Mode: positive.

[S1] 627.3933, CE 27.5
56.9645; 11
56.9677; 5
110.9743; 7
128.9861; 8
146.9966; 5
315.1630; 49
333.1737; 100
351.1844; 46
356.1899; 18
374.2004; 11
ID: Unassigned.

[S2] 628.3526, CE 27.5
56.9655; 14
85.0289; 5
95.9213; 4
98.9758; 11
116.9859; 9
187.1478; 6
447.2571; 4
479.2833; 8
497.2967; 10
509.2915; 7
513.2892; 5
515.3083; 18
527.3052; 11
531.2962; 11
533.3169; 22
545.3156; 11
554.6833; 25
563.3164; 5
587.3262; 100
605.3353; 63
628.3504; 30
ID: No annotation.

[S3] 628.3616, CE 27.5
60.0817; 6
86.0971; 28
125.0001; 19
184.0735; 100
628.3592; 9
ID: Not annotated.

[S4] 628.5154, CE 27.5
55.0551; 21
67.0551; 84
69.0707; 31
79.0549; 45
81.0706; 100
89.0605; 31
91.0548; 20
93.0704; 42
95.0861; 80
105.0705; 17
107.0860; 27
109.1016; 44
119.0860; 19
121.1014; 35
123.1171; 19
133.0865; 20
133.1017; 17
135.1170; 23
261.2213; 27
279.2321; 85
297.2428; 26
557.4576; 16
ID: Ion C36H70NO7+, likely [M+NH4]+ of C36H66O7; structure open. (p = 0.93).
Annotated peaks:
  m/z 557.4576 C36H61O4+ loss of H9NO3
  m/z 297.2428 C18H33O3+
  m/z 279.2321 C18H31O2+
  m/z 261.2213 C18H29O+
  m/z 135.1170 C10H15+
  m/z 133.1017 C10H13+
  m/z 123.1171 C9H15+
  m/z 121.1014 C9H13+
  m/z 119.0860 C9H11+
  m/z 109.1016 C8H13+
  m/z 107.0860 C8H11+
  m/z 105.0705 C8H9+
  m/z 95.0861 C7H11+
  m/z 93.0704 C7H9+
  m/z 91.0548 C7H7+
  m/z 81.0706 C6H9+
  m/z 79.0549 C6H7+
  m/z 69.0707 C5H9+
  m/z 67.0551 C5H7+
  m/z 55.0551 C4H7+

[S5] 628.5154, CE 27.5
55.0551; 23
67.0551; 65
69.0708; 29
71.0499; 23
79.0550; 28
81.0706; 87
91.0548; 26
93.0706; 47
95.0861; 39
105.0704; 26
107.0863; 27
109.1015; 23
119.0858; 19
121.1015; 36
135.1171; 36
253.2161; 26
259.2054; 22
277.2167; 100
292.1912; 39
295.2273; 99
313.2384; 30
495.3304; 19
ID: Composition C36H70NO7+; not identified further. (p = 0.98).
Annotated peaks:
  m/z 313.2384 C18H33O4+
  m/z 295.2273 C18H31O3+
  m/z 292.1912 C17H26NO3+
  m/z 277.2167 C18H29O2+
  m/z 259.2054 C18H27O+
  m/z 253.2161 C16H29O2+
  m/z 135.1171 C10H15+
  m/z 121.1015 C9H13+
  m/z 119.0858 C9H11+
  m/z 109.1015 C8H13+
  m/z 107.0863 C8H11+
  m/z 105.0704 C8H9+
  m/z 95.0861 C7H11+
  m/z 93.0706 C7H9+
  m/z 91.0548 C7H7+
  m/z 81.0706 C6H9+
  m/z 79.0550 C6H7+
  m/z 71.0499 C4H7O+
  m/z 69.0708 C5H9+
  m/z 67.0551 C5H7+
  m/z 55.0551 C4H7+

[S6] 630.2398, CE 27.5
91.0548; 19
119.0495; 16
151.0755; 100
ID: Ion C28H40NO15+, likely [M+NH4]+ of C28H36O15; structure open. Likely class: Prenol lipids. (p = 0.76).
Ranked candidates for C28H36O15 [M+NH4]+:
  COC(=O)C1=COC(OC2OC(CO)C(O)C(O)C2O)C(=CCOC(C)=O)C1CC(=O)OCCc1ccc(OC)c(O)c1 (in silico) (0.18)
  COC(=O)C1=COC(OC2OC(CO)C(O)C(O)C2O)C(=CCOC(C)=O)C1CC(=O)OCCc1ccc(O)c(OC)c1 (in silico) (0.06)
  other (0.76)
Annotated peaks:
  m/z 151.0755 C9H11O2+
  m/z 119.0495 C8H7O+
  m/z 91.0548 C7H7+

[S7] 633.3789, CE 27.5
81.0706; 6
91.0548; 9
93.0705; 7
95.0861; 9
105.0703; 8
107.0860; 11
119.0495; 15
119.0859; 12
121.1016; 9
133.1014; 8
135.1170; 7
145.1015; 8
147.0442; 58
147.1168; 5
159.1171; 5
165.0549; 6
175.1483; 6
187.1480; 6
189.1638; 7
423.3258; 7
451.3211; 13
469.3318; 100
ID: Ion C39H53O7+, likely [M+H]+ of C39H52O7; structure open. Likely class: Prenol lipids. (p = 0.99).
Annotated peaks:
  m/z 469.3318 C30H45O4+ loss of C9H8O3
  m/z 451.3211 C30H43O3+ loss of C9H10O4
  m/z 423.3258 C29H43O2+
  m/z 189.1638 C14H21+
  m/z 187.1480 C14H19+
  m/z 175.1483 C13H19+
  m/z 165.0549 C9H9O3+
  m/z 159.1171 C12H15+
  m/z 147.1168 C11H15+
  m/z 147.0442 C9H7O2+
  m/z 145.1015 C11H13+
  m/z 135.1170 C10H15+
  m/z 133.1014 C10H13+
  m/z 121.1016 C9H13+
  m/z 119.0859 C9H11+
  m/z 119.0495 C8H7O+
  m/z 107.0860 C8H11+
  m/z 105.0703 C8H9+
  m/z 95.0861 C7H11+
  m/z 93.0705 C7H9+
  m/z 91.0548 C7H7+
  m/z 81.0706 C6H9+

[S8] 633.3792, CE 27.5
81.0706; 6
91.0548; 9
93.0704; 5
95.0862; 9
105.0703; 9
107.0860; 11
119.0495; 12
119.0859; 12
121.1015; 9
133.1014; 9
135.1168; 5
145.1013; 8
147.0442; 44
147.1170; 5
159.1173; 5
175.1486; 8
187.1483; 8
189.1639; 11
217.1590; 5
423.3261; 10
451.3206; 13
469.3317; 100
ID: Ion C39H53O7+, likely [M+H]+ of C39H52O7; structure open. Likely class: Prenol lipids. (p = 0.99).
Annotated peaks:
  m/z 469.3317 C30H45O4+ loss of C9H8O3
  m/z 451.3206 C30H43O3+ loss of C9H10O4
  m/z 423.3261 C29H43O2+
  m/z 217.1590 C15H21O+
  m/z 189.1639 C14H21+
  m/z 187.1483 C14H19+
  m/z 175.1486 C13H19+
  m/z 159.1173 C12H15+
  m/z 147.1170 C11H15+
  m/z 147.0442 C9H7O2+
  m/z 145.1013 C11H13+
  m/z 135.1168 C10H15+
  m/z 133.1014 C10H13+
  m/z 121.1015 C9H13+
  m/z 119.0859 C9H11+
  m/z 119.0495 C8H7O+
  m/z 107.0860 C8H11+
  m/z 105.0703 C8H9+
  m/z 95.0862 C7H11+
  m/z 93.0704 C7H9+
  m/z 91.0548 C7H7+
  m/z 81.0706 C6H9+

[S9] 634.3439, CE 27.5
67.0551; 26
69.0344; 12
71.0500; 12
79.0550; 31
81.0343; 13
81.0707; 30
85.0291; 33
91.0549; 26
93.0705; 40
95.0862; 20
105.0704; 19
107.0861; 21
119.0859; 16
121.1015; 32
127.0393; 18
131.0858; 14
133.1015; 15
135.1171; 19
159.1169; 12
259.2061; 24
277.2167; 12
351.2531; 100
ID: Ion C30H52NO13+, likely [M+NH4]+ of C30H48O13; structure open. (p = 0.99).
Annotated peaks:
  m/z 351.2531 C21H35O4+
  m/z 277.2167 C18H29O2+
  m/z 259.2061 C18H27O+
  m/z 159.1169 C12H15+
  m/z 135.1171 C10H15+
  m/z 133.1015 C10H13+
  m/z 131.0858 C10H11+
  m/z 127.0393 C6H7O3+
  m/z 121.1015 C9H13+
  m/z 119.0859 C9H11+
  m/z 107.0861 C8H11+
  m/z 105.0704 C8H9+
  m/z 95.0862 C7H11+
  m/z 93.0705 C7H9+
  m/z 91.0549 C7H7+
  m/z 85.0291 C4H5O2+
  m/z 81.0707 C6H9+
  m/z 81.0343 C5H5O+
  m/z 79.0550 C6H7+
  m/z 71.0500 C4H7O+
  m/z 69.0344 C4H5O+
  m/z 67.0551 C5H7+

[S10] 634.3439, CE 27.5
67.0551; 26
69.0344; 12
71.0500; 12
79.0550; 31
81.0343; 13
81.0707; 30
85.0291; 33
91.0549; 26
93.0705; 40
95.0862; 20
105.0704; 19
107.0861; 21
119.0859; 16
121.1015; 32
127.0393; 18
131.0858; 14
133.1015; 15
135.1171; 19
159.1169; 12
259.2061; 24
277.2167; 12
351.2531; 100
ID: Ion C30H52NO13+, likely [M+NH4]+ of C30H48O13; structure open. (p = 0.99).
Annotated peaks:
  m/z 351.2531 C21H35O4+
  m/z 277.2167 C18H29O2+
  m/z 259.2061 C18H27O+
  m/z 159.1169 C12H15+
  m/z 135.1171 C10H15+
  m/z 133.1015 C10H13+
  m/z 131.0858 C10H11+
  m/z 127.0393 C6H7O3+
  m/z 121.1015 C9H13+
  m/z 119.0859 C9H11+
  m/z 107.0861 C8H11+
  m/z 105.0704 C8H9+
  m/z 95.0862 C7H11+
  m/z 93.0705 C7H9+
  m/z 91.0549 C7H7+
  m/z 85.0291 C4H5O2+
  m/z 81.0707 C6H9+
  m/z 81.0343 C5H5O+
  m/z 79.0550 C6H7+
  m/z 71.0500 C4H7O+
  m/z 69.0344 C4H5O+
  m/z 67.0551 C5H7+

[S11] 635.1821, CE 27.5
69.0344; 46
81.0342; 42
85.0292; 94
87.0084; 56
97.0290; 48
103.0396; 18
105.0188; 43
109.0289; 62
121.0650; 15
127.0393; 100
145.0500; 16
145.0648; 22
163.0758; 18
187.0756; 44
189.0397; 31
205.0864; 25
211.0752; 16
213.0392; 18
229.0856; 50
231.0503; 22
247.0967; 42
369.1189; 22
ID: Tentative composition C26H35O18+. (p = 0.83).
Annotated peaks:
  m/z 369.1189 C17H21O9+
  m/z 247.0967 C14H15O4+
  m/z 231.0503 C9H11O7+
  m/z 229.0856 C14H13O3+
  m/z 213.0392 C9H9O6+
  m/z 211.0752 C14H11O2+
  m/z 205.0864 C12H13O3+
  m/z 189.0397 C7H9O6+
  m/z 187.0756 C12H11O2+
  m/z 163.0758 C10H11O2+
  m/z 145.0648 C10H9O+
  m/z 145.0500 C6H9O4+
  m/z 127.0393 C6H7O3+
  m/z 121.0650 C8H9O+
  m/z 109.0289 C6H5O2+
  m/z 105.0188 C3H5O4+
  m/z 103.0396 C4H7O3+
  m/z 97.0290 C5H5O2+
  m/z 87.0084 C3H3O3+
  m/z 85.0292 C4H5O2+
  m/z 81.0342 C5H5O+
  m/z 69.0344 C4H5O+

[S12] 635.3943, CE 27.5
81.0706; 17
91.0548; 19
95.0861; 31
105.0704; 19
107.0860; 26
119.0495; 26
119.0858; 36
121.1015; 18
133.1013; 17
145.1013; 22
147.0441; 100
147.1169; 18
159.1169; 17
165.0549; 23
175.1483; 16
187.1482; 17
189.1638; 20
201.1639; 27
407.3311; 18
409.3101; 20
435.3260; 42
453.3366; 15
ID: Ion C39H55O7+, likely [M+H]+ of C39H54O7; structure open. (p = 0.98).
Annotated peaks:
  m/z 453.3366 C30H45O3+ loss of C9H10O4
  m/z 435.3260 C30H43O2+
  m/z 409.3101 C28H41O2+
  m/z 407.3311 C29H43O+
  m/z 201.1639 C15H21+
  m/z 189.1638 C14H21+
  m/z 187.1482 C14H19+
  m/z 175.1483 C13H19+
  m/z 165.0549 C9H9O3+
  m/z 159.1169 C12H15+
  m/z 147.1169 C11H15+
  m/z 147.0441 C9H7O2+
  m/z 145.1013 C11H13+
  m/z 133.1013 C10H13+
  m/z 121.1015 C9H13+
  m/z 119.0858 C9H11+
  m/z 119.0495 C8H7O+
  m/z 107.0860 C8H11+
  m/z 105.0704 C8H9+
  m/z 95.0861 C7H11+
  m/z 91.0548 C7H7+
  m/z 81.0706 C6H9+

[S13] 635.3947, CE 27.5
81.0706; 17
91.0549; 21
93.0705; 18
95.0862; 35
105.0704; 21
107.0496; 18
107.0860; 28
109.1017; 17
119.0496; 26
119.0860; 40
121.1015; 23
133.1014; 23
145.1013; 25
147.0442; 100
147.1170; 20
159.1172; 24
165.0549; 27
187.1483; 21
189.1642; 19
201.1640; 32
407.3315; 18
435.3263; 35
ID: Ion C39H55O7+, likely [M+H]+ of C39H54O7; structure open. (p = 0.97).
Annotated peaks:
  m/z 435.3263 C30H43O2+
  m/z 407.3315 C29H43O+
  m/z 201.1640 C15H21+
  m/z 189.1642 C14H21+
  m/z 187.1483 C14H19+
  m/z 165.0549 C9H9O3+
  m/z 159.1172 C12H15+
  m/z 147.1170 C11H15+
  m/z 147.0442 C9H7O2+
  m/z 145.1013 C11H13+
  m/z 133.1014 C10H13+
  m/z 121.1015 C9H13+
  m/z 119.0860 C9H11+
  m/z 119.0496 C8H7O+
  m/z 109.1017 C8H13+
  m/z 107.0860 C8H11+
  m/z 107.0496 C7H7O+
  m/z 105.0704 C8H9+
  m/z 95.0862 C7H11+
  m/z 93.0705 C7H9+
  m/z 91.0549 C7H7+
  m/z 81.0706 C6H9+

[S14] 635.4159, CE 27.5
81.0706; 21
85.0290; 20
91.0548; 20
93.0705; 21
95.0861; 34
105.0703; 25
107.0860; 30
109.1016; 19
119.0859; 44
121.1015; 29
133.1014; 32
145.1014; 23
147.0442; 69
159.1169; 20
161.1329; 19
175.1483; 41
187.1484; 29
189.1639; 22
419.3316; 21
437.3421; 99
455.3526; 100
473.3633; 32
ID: Ion C36H59O9+, likely [M+H]+ of C36H58O9; structure open. Likely class: Prenol lipids. (p = 0.91).
Annotated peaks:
  m/z 473.3633 C30H49O4+ loss of C6H10O5
  m/z 455.3526 C30H47O3+ loss of C6H12O6
  m/z 437.3421 C30H45O2+ loss of C6H14O7
  m/z 189.1639 C14H21+
  m/z 187.1484 C14H19+
  m/z 175.1483 C13H19+
  m/z 161.1329 C12H17+
  m/z 159.1169 C12H15+
  m/z 147.0442 C9H7O2+
  m/z 145.1014 C11H13+
  m/z 133.1014 C10H13+
  m/z 121.1015 C9H13+
  m/z 119.0859 C9H11+
  m/z 109.1016 C8H13+
  m/z 107.0860 C8H11+
  m/z 105.0703 C8H9+
  m/z 95.0861 C7H11+
  m/z 93.0705 C7H9+
  m/z 91.0548 C7H7+
  m/z 85.0290 C4H5O2+
  m/z 81.0706 C6H9+

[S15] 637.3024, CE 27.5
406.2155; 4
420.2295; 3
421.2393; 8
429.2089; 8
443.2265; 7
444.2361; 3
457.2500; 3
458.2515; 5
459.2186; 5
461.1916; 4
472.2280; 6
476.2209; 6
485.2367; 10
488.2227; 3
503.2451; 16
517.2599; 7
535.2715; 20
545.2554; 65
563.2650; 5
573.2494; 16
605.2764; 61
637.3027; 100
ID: Ion C37H41N4O6+, likely [M+H]+ of C37H40N4O6; structure open. Likely class: Tetrapyrroles and derivatives. (p = 0.94).
Ranked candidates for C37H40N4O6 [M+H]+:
  C=Cc1c(C)c2cc3nc(c(CC(=O)OC)c4nc(cc5[nH]c(cc1[nH]2)c(C)c5CC)C(C)=C4C(=O)OC)C(=CCC(=O)OC)C3C (0.26)
  C=Cc1c(C)c2cc3nc(c(CCC(=O)OC)c4nc(cc5[nH]c(cc1[nH]2)c(C)c5CC)C(C)=C4C(=O)OC)C(CCC(=O)O)=C3C (0.03)
  other (0.71)
Annotated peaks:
  m/z 637.3027 precursor
  m/z 605.2764 C36H37N4O5+ loss of CH4O
  m/z 573.2494 C35H33N4O4+ loss of C2H8O2
  m/z 563.2650 C34H35N4O4+ loss of C3H6O2
  m/z 545.2554 C34H33N4O3+ loss of C3H8O3
  m/z 535.2715 C33H35N4O3+ loss of C4H6O3
  m/z 488.2227 C33H30NO3+ loss of C4H11N3O3
  m/z 485.2367 C34H31NO2+•
  m/z 472.2280 C33H30NO2+ loss of C4H11N3O4
  m/z 461.1916 C35H25O+ loss of C2H16N4O5
  m/z 457.2500 C29H33N2O3+ loss of C8H8N2O3
  m/z 443.2265 C32H29NO+•
  m/z 429.2089 C29H25N4+
  m/z 420.2295 C25H30N3O3+

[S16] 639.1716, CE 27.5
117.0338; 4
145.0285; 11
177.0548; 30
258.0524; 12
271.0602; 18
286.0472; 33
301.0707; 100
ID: Composition C32H31O14+; not identified further. Likely class: Flavonoids. (p = 1.00).
Annotated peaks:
  m/z 301.0707 C16H13O6+
  m/z 286.0472 C15H10O6+•
  m/z 271.0602 C15H11O5+
  m/z 258.0524 C14H10O5+•
  m/z 177.0548 C10H9O3+
  m/z 145.0285 C9H5O2+
  m/z 117.0338 C8H5O+

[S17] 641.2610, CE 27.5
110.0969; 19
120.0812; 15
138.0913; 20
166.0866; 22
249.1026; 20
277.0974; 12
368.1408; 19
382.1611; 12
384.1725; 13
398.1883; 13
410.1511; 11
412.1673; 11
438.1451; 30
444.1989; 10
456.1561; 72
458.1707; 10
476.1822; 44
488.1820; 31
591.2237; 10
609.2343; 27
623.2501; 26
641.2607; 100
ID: [M+H]+, C35H36N4O8, C=CC1=C(C)C(=CC2=NC(=C3c4[nH]c(Cc5[nH]c(C=O)c(C)c5CCO)c(C)c4C(=O)C3C(=O)OC)C(CCC(=O)O)=C2C)NC1=O, Cj-PrB [level 2].
Annotated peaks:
  m/z 641.2607 precursor
  m/z 623.2501 C35H35N4O7+ loss of H2O
  m/z 609.2343 C34H33N4O7+ loss of CH4O
  m/z 591.2237 C34H31N4O6+ loss of CH6O2
  m/z 488.1820 C27H26N3O6+ loss of C8H11NO2
  m/z 476.1822 C26H26N3O6+ loss of C9H11NO2
  m/z 458.1707 C26H24N3O5+ loss of C9H13NO3
  m/z 456.1561 C26H22N3O5+ loss of C9H15NO3
  m/z 438.1451 C26H20N3O4+
  m/z 412.1673 C25H22N3O3+
  m/z 410.1511 C25H20N3O3+
  m/z 384.1725 C24H22N3O2+
  m/z 368.1408 C23H18N3O2+
  m/z 277.0974 C17H13N2O2+
  m/z 249.1026 C16H13N2O+
  m/z 166.0866 C9H12NO2+
  m/z 138.0913 C8H12NO+
  m/z 120.0812 C8H10N+
  m/z 110.0969 C7H12N+

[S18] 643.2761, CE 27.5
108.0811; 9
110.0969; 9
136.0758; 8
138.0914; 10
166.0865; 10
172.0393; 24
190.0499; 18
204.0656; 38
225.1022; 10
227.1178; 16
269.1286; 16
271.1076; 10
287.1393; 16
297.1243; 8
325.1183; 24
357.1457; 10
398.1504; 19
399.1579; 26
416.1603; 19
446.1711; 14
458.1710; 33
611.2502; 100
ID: Neutral formula C35H38N4O8 ([M+H]+); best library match Ep-PxB-6, SMILES C=CC1=C(C)C(=Cc2[nH]c(C3c4[nH]c(Cc5[nH]c(C=O)c(C)c5CCO)c(C)c4C(=O)C3C(=O)OC)c(CCC(=O)O)c2C)NC1=O.
Annotated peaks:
  m/z 611.2502 C34H35N4O7+ loss of CH4O
  m/z 458.1710 C26H24N3O5+ loss of C9H15NO3
  m/z 446.1711 C25H24N3O5+ loss of C10H15NO3
  m/z 416.1603 C24H22N3O4+
  m/z 399.1579 C24H21N3O3+•
  m/z 398.1504 C24H20N3O3+
  m/z 357.1457 C19H21N2O5+
  m/z 325.1183 C18H17N2O4+
  m/z 297.1243 C17H17N2O3+
  m/z 287.1393 C16H19N2O3+
  m/z 271.1076 C15H15N2O3+
  m/z 269.1286 C16H17N2O2+
  m/z 227.1178 C14H15N2O+
  m/z 204.0656 C11H10NO3+
  m/z 190.0499 C10H8NO3+
  m/z 172.0393 C10H6NO2+
  m/z 166.0865 C9H12NO2+
  m/z 138.0914 C8H12NO+
  m/z 136.0758 C8H10NO+

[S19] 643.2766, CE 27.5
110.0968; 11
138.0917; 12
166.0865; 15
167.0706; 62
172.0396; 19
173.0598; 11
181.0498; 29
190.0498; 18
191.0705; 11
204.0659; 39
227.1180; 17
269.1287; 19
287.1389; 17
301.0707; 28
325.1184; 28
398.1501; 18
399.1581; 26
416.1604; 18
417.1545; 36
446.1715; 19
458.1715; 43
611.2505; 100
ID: C35H38N4O8, [M+H]+: Ep-PxB-6 or an isomer (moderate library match). C=CC1=C(C)C(=Cc2[nH]c(C3c4[nH]c(Cc5[nH]c(C=O)c(C)c5CCO)c(C)c4C(=O)C3C(=O)OC)c(CCC(=O)O)c2C)NC1=O.
Annotated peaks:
  m/z 611.2505 C34H35N4O7+ loss of CH4O
  m/z 458.1715 C26H24N3O5+ loss of C9H15NO3
  m/z 446.1715 C25H24N3O5+ loss of C10H15NO3
  m/z 416.1604 C24H22N3O4+
  m/z 399.1581 C24H21N3O3+•
  m/z 398.1501 C24H20N3O3+
  m/z 325.1184 C18H17N2O4+
  m/z 287.1389 C16H19N2O3+
  m/z 269.1287 C16H17N2O2+
  m/z 227.1180 C14H15N2O+
  m/z 204.0659 C11H10NO3+
  m/z 190.0498 C10H8NO3+
  m/z 172.0396 C10H6NO2+
  m/z 166.0865 C9H12NO2+
  m/z 138.0917 C8H12NO+

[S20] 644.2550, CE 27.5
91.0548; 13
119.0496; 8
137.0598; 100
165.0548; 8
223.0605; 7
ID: Tentative composition C29H42NO15+. (p = 0.79).
Annotated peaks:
  m/z 223.0605 C11H11O5+
  m/z 165.0548 C9H9O3+
  m/z 137.0598 C8H9O2+
  m/z 119.0496 C8H7O+
  m/z 91.0548 C7H7+

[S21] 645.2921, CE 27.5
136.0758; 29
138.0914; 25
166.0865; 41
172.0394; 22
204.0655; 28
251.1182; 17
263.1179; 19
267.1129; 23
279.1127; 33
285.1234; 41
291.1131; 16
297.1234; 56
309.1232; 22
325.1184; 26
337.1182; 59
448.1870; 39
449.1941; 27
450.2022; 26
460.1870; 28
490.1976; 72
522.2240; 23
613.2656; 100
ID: Ion C35H41N4O8+, likely [M+H]+ of C35H40N4O8; structure open. Likely class: Tetrapyrroles and derivatives. (p = 0.99).
Ranked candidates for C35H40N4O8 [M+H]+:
  C=CC1=C(C)C(Cc2[nH]c(C3c4[nH]c(Cc5[nH]c(C=O)c(C)c5CCO)c(C)c4C(=O)C3C(=O)OC)c(CCC(=O)O)c2C)NC1=O (0.43)
  other (0.57)
Annotated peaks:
  m/z 613.2656 C34H37N4O7+ loss of CH4O
  m/z 522.2240 C28H32N3O7+ loss of C7H9NO
  m/z 490.1976 C27H28N3O6+ loss of C8H13NO2
  m/z 460.1870 C26H26N3O5+ loss of C9H15NO3
  m/z 450.2022 C25H28N3O5+ loss of C10H13NO3
  m/z 449.1941 C22H29N2O8+ loss of C13H12N2
  m/z 448.1870 C25H26N3O5+ loss of C10H15NO3
  m/z 337.1182 C19H17N2O4+
  m/z 325.1184 C18H17N2O4+
  m/z 309.1232 C18H17N2O3+
  m/z 297.1234 C17H17N2O3+
  m/z 291.1131 C18H15N2O2+
  m/z 285.1234 C16H17N2O3+
  m/z 279.1127 C17H15N2O2+
  m/z 267.1129 C16H15N2O2+
  m/z 263.1179 C17H15N2O+
  m/z 251.1182 C16H15N2O+
  m/z 204.0655 C11H10NO3+
  m/z 172.0394 C10H6NO2+
  m/z 166.0865 C9H12NO2+
  m/z 138.0914 C8H12NO+
  m/z 136.0758 C8H10NO+

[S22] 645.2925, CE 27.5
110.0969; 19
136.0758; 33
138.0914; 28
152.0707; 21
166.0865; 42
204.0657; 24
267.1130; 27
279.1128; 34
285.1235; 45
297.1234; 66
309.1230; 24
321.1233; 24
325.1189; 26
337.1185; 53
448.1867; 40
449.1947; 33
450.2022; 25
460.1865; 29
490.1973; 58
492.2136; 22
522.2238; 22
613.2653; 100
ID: Ion C35H41N4O8+, likely [M+H]+ of C35H40N4O8; structure open. Likely class: Tetrapyrroles and derivatives. (p = 0.99).
Ranked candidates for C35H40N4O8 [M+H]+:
  C=CC1=C(C)C(Cc2[nH]c(C3c4[nH]c(Cc5[nH]c(C=O)c(C)c5CCO)c(C)c4C(=O)C3C(=O)OC)c(CCC(=O)O)c2C)NC1=O (0.43)
  other (0.57)
Annotated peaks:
  m/z 613.2653 C34H37N4O7+ loss of CH4O
  m/z 522.2238 C28H32N3O7+ loss of C7H9NO
  m/z 492.2136 C27H30N3O6+ loss of C8H11NO2
  m/z 490.1973 C27H28N3O6+ loss of C8H13NO2
  m/z 460.1865 C26H26N3O5+ loss of C9H15NO3
  m/z 450.2022 C25H28N3O5+ loss of C10H13NO3
  m/z 449.1947 C25H27N3O5+•
  m/z 448.1867 C25H26N3O5+ loss of C10H15NO3
  m/z 337.1185 C19H17N2O4+
  m/z 325.1189 C18H17N2O4+
  m/z 321.1233 C19H17N2O3+
  m/z 297.1234 C17H17N2O3+
  m/z 285.1235 C16H17N2O3+
  m/z 279.1128 C17H15N2O2+
  m/z 267.1130 C16H15N2O2+
  m/z 204.0657 C11H10NO3+
  m/z 166.0865 C9H12NO2+
  m/z 152.0707 C8H10NO2+
  m/z 138.0914 C8H12NO+
  m/z 136.0758 C8H10NO+
  m/z 110.0969 C7H12N+

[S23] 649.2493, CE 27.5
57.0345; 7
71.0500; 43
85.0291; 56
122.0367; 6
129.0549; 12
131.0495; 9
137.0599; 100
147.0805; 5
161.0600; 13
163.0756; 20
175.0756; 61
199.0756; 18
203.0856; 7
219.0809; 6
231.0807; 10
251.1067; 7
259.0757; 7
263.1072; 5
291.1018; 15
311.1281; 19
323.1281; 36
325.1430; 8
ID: Composition C32H41O14+; not identified further. (p = 1.00).
Annotated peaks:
  m/z 323.1281 C20H19O4+
  m/z 311.1281 C19H19O4+
  m/z 291.1018 C19H15O3+
  m/z 263.1072 C18H15O2+
  m/z 259.0757 C18H11O2+
  m/z 251.1067 C17H15O2+
  m/z 231.0807 C17H11O+
  m/z 219.0809 C16H11O+
  m/z 203.0856 C16H11+
  m/z 199.0756 C13H11O2+
  m/z 175.0756 C11H11O2+
  m/z 163.0756 C10H11O2+
  m/z 161.0600 C10H9O2+
  m/z 147.0805 C10H11O+
  m/z 137.0599 C8H9O2+
  m/z 131.0495 C9H7O+
  m/z 129.0549 C6H9O3+
  m/z 85.0291 C4H5O2+
  m/z 71.0500 C4H7O+
  m/z 57.0345 C3H5O+

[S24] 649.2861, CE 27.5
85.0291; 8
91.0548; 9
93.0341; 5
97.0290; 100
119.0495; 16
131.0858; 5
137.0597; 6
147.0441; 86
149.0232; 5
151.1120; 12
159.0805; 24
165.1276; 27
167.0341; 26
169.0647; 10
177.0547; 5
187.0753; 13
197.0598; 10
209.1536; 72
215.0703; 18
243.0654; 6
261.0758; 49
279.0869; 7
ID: Composition C33H45O13+; not identified further. (p = 0.96).
Annotated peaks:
  m/z 279.0869 C14H15O6+
  m/z 261.0758 C14H13O5+
  m/z 243.0654 C14H11O4+
  m/z 215.0703 C13H11O3+
  m/z 209.1536 C13H21O2+
  m/z 197.0598 C13H9O2+
  m/z 187.0753 C12H11O2+
  m/z 177.0547 C10H9O3+
  m/z 169.0647 C12H9O+
  m/z 167.0341 C8H7O4+
  m/z 165.1276 C11H17O+
  m/z 159.0805 C11H11O+
  m/z 151.1120 C10H15O+
  m/z 149.0232 C8H5O3+
  m/z 147.0441 C9H7O2+
  m/z 137.0597 C8H9O2+
  m/z 131.0858 C10H11+
  m/z 119.0495 C8H7O+
  m/z 97.0290 C5H5O2+
  m/z 93.0341 C6H5O+
  m/z 91.0548 C7H7+
  m/z 85.0291 C4H5O2+

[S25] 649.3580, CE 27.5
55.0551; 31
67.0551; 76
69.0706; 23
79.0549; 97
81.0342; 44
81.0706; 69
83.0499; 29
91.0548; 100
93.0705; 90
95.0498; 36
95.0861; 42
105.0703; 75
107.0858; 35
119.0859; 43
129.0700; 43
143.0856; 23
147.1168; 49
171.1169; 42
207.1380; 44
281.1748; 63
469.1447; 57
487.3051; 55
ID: Composition C35H53O11+; not identified further. (p = 0.94).
Annotated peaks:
  m/z 487.3051 C29H43O6+ loss of C6H10O5
  m/z 281.1748 C16H25O4+
  m/z 207.1380 C13H19O2+
  m/z 171.1169 C13H15+
  m/z 147.1168 C11H15+
  m/z 143.0856 C11H11+
  m/z 129.0700 C10H9+
  m/z 119.0859 C9H11+
  m/z 107.0858 C8H11+
  m/z 105.0703 C8H9+
  m/z 95.0861 C7H11+
  m/z 95.0498 C6H7O+
  m/z 93.0705 C7H9+
  m/z 91.0548 C7H7+
  m/z 83.0499 C5H7O+
  m/z 81.0706 C6H9+
  m/z 81.0342 C5H5O+
  m/z 79.0549 C6H7+
  m/z 69.0706 C5H9+
  m/z 67.0551 C5H7+
  m/z 55.0551 C4H7+

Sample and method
Study organism: Osmanthus fragrans
MS platform: Q Exactive
Title: Reference metabolome of Osmanthus fragrans, several tissues, redundant spectra removed
